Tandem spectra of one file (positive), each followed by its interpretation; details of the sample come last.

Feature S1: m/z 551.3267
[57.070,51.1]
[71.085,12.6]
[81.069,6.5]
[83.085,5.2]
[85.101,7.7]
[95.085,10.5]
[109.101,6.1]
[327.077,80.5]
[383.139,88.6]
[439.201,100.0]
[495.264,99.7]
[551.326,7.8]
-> Ion C34H48O4P+, likely [M+H]+ of C34H47O4P; structure open. Confidence 0.96. RT 15.5 min.
Ranked candidates for C34H47O4P [M+H]+: bis(2,4-ditert-butylphenyl) phenyl phosphate, CC(C)(C)c1ccc(OP(=O)(Oc2ccccc2)Oc2ccc(C(C)(C)C)cc2C(C)(C)C)c(C(C)(C)C)c1: 0.52 | not listed: 0.48
Peaks: 551.326 = precursor | 495.264 = C30H40O4P+ (loss of C4H8) | 439.201 = C26H32O4P+ (loss of C8H16) | 109.101 = C8H13+ | 95.085 = C7H11+ | 85.101 = C6H13+ | 83.085 = C6H11+ | 81.069 = C6H9+ | 71.085 = C5H11+ | 57.070 = C4H9+

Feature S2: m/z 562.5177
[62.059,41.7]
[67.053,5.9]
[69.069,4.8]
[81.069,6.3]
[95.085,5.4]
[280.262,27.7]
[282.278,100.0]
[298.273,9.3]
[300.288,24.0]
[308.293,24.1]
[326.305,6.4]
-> Level 4: C36H68NO3+. RT 15.5 min.
Peaks: 308.293 = C20H38NO+ | 300.288 = C18H38NO2+ | 298.273 = C18H36NO2+ | 282.278 = C18H36NO+ | 280.262 = C18H34NO+ | 95.085 = C7H11+ | 81.069 = C6H9+ | 69.069 = C5H9+ | 67.053 = C5H7+ | 62.059 = C2H8NO+

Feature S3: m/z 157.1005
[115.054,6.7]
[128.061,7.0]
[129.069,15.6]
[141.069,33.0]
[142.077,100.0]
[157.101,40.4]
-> Ion formula C12H13+; adduct and structure open. Confidence 1.00. RT 15.5 min.
Peaks: 157.101 = precursor | 142.077 = C11H10+• | 141.069 = C11H9+ (loss of CH4) | 129.069 = C10H9+ (loss of C2H4) | 115.054 = C9H7+ (loss of C3H6)

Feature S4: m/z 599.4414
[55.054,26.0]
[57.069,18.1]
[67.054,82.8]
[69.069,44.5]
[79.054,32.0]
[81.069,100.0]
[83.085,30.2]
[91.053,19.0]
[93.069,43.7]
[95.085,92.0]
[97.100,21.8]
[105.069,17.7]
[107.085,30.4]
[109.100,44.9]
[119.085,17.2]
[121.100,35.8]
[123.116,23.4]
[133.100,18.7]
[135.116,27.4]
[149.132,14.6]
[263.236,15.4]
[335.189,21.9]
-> Ion formula C36H64KO4+; adduct and structure open. This ion alone may not settle the call. Confidence 0.94. RT 15.5 min.
Peaks: 149.132 = C11H17+ | 135.116 = C10H15+ | 133.100 = C10H13+ | 123.116 = C9H15+ | 121.100 = C9H13+ | 119.085 = C9H11+ | 109.100 = C8H13+ | 107.085 = C8H11+ | 105.069 = C8H9+ | 97.100 = C7H13+ | 95.085 = C7H11+ | 93.069 = C7H9+ | 91.053 = C7H7+ | 83.085 = C6H11+ | 81.069 = C6H9+ | 79.054 = C6H7+ | 69.069 = C5H9+ | 67.054 = C5H7+ | 57.069 = C4H9+ | 55.054 = C4H7+

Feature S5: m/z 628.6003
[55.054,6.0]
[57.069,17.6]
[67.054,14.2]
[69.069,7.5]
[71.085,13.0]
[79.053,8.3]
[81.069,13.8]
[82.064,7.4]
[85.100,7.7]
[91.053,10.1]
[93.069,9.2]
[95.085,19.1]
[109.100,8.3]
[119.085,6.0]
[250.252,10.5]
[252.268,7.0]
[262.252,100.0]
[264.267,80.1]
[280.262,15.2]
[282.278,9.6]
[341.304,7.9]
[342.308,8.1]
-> Level 3: Cer 42:3;O2 | C42H79NO3 | [M+H-H2O]+. RT 15.5 min.
Peaks: 282.278 = C18H36NO+ | 280.262 = C18H34NO+ | 264.267 = C18H34N+ | 262.252 = C18H32N+ | 252.268 = C17H34N+ | 119.085 = C9H11+ | 109.100 = C8H13+ | 95.085 = C7H11+ | 93.069 = C7H9+ | 91.053 = C7H7+ | 85.100 = C6H13+ | 82.064 = C5H8N+ | 81.069 = C6H9+ | 79.053 = C6H7+ | 71.085 = C5H11+ | 69.069 = C5H9+ | 67.054 = C5H7+ | 57.069 = C4H9+ | 55.054 = C4H7+

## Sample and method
Mass spectrometer: Orbitrap Fusion Lumos
Sample: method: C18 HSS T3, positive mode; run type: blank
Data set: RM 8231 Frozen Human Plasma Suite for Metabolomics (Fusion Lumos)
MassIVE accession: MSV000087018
